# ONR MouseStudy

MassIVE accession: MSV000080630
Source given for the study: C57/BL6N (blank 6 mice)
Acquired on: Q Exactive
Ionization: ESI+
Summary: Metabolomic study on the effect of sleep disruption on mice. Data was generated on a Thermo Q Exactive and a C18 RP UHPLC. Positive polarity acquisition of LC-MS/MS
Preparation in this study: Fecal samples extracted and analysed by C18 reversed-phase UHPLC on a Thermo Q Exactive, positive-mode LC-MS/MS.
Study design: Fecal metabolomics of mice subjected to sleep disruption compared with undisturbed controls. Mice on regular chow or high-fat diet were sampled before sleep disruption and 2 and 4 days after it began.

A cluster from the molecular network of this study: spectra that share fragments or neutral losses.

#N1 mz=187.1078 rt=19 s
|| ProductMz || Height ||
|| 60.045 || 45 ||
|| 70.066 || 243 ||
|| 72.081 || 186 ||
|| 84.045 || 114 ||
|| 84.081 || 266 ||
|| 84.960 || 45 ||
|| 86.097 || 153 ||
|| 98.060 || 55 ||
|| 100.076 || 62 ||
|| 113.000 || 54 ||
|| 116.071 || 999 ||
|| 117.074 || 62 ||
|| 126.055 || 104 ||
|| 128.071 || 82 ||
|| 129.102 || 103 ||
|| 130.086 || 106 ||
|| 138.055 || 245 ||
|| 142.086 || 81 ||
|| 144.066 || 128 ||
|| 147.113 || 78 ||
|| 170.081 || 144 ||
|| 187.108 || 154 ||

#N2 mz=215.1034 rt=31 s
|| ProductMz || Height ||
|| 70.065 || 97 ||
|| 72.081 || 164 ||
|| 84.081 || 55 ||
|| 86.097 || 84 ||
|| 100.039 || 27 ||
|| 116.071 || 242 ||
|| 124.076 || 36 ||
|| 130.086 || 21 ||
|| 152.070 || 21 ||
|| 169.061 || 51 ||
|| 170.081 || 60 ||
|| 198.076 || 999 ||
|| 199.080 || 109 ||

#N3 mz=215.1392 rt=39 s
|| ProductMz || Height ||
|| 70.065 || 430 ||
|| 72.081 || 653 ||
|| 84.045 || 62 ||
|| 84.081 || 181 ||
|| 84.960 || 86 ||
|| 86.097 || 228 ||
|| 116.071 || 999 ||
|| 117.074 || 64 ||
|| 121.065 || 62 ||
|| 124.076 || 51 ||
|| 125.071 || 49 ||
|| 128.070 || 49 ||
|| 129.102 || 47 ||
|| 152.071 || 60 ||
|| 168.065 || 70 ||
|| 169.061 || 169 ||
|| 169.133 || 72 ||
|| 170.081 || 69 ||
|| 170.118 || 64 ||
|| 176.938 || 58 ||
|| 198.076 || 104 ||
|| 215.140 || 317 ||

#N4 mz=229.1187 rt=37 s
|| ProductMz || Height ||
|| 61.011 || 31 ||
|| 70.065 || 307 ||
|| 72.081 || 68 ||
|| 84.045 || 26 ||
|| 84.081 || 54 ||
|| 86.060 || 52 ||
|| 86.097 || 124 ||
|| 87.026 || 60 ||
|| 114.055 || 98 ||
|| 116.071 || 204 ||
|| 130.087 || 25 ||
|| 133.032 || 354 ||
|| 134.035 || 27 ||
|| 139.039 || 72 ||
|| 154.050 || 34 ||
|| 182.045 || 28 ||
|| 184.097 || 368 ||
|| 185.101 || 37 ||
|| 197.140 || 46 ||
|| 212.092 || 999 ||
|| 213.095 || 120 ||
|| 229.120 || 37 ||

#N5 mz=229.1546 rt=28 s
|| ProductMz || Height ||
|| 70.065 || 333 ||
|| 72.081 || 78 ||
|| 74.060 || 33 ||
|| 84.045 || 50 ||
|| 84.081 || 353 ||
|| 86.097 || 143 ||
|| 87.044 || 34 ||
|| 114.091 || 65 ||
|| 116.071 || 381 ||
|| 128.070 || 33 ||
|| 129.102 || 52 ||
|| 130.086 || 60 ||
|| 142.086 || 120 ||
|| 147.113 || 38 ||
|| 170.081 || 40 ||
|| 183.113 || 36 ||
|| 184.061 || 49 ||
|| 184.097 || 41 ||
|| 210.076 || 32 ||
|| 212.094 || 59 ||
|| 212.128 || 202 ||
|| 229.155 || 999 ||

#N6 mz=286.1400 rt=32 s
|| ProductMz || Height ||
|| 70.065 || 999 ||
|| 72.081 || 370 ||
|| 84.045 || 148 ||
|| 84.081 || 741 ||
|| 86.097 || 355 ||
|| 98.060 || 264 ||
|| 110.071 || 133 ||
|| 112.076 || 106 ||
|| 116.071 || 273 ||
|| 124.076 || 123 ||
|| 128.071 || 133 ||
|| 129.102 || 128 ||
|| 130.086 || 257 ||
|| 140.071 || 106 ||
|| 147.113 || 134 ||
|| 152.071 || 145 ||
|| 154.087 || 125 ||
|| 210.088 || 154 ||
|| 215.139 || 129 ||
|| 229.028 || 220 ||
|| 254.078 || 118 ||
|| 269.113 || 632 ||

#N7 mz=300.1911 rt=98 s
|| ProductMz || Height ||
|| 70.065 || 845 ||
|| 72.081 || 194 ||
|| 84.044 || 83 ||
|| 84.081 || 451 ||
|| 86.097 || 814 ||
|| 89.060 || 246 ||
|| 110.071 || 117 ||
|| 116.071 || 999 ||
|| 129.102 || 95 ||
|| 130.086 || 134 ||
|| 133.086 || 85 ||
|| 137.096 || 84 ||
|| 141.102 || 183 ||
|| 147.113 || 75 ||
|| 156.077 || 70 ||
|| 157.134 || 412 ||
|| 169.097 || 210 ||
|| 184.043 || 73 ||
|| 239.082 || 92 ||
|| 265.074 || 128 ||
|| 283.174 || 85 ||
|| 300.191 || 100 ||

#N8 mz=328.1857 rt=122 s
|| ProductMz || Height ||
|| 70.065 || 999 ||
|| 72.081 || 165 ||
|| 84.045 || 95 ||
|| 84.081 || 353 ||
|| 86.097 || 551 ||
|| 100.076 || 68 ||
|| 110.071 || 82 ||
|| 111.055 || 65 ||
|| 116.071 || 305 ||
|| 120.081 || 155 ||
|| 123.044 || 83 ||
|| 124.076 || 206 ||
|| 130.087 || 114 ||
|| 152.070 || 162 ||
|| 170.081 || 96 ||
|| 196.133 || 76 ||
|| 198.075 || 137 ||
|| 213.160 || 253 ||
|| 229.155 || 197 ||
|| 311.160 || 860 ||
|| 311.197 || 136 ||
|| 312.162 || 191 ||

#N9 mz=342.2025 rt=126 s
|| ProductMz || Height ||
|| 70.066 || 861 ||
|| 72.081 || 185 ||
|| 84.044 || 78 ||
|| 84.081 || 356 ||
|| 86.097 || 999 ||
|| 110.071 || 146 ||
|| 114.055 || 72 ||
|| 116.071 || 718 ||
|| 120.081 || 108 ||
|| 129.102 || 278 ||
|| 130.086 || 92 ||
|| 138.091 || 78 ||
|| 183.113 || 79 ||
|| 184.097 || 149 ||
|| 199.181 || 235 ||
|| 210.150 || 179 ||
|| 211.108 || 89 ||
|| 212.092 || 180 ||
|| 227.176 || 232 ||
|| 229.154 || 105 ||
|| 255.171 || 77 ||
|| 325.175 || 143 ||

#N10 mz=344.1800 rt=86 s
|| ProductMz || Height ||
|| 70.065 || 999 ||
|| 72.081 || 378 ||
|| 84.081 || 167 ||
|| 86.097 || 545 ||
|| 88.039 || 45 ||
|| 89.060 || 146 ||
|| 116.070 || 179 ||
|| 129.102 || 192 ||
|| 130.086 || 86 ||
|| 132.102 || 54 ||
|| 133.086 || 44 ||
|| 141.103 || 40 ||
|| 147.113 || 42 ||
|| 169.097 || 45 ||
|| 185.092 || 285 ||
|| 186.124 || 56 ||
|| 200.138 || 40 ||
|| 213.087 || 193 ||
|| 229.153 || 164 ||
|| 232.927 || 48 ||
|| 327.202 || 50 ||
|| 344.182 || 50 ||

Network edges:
N3 - N1: 28.031 (+C2H4)
N5 - N1: 42.047 (+C3H6)
N9 - N5: 113.048 (+C5H7NO2)
N9 - N8: 14.017 (+CH2)
N9 - N7: 42.011 (+C2H2O)
N8 - N2: 113.082 (+C6H11NO)
N8 - N6: 42.046 (+C3H6)
N10 - N7: 43.989 (+CO2)
N4 - N2: 14.015 (+CH2)

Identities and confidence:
N3: Formula C10H18N2O3, ion [M+H]+. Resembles Valylproline (CC(C)C(N)C(=O)N1CCCC1C(=O)O) but not peak for peak; possibly an isomer. (Carboxylic acids and derivatives)
N1: Ion formula C8H15N2O3+; adduct and structure open. Likely class: Carboxylic acids and derivatives.
N5: Ion C11H21N2O3+, likely [M+H]+ of C11H20N2O3; structure open. Likely class: Carboxylic acids and derivatives.
N9: Best formula C16H27N3O5 as [M+H]+; not identified further.
N8: Ion formula C15H26N3O5+; adduct and structure open.
N7: Fragments: 116.071 C5H10NO2+, 86.097 C5H12N+, 84.081 C5H10N+, 70.065 C4H8N+. Ion C14H26N3O4+, likely [M+H]+ of C14H25N3O4; structure open. Likely class: Carboxylic acids and derivatives. Confidence 0.96.
N2: Ion C9H15N2O4+, likely [M+H]+ of C9H14N2O4; structure open. Likely class: Carboxylic acids and derivatives. Confidence 0.97.
N6: Fragment formulas: 269.113 C12H17N2O5+, 84.081 C5H10N+, 70.065 C4H8N+. Level 4: C12H19N3O5 | [M+H]+.
N10: Assigned ions: 86.097 C5H12N+, 72.081 C4H10N+, 70.065 C4H8N+. Ion C15H26N3O6+, likely [M+H]+ of C15H25N3O6; structure open. Confidence 0.95.
N4: Peaks explained: 212.092 C10H14NO4+, 184.097 C9H14NO3+, 116.071 C5H10NO2+, 114.055 C5H8NO2+, 86.097 C5H12N+, 70.065 C4H8N+. Ion C10H17N2O4+, likely [M+H]+ of C10H16N2O4; structure open. Likely class: Carboxylic acids and derivatives. Confidence 0.98.
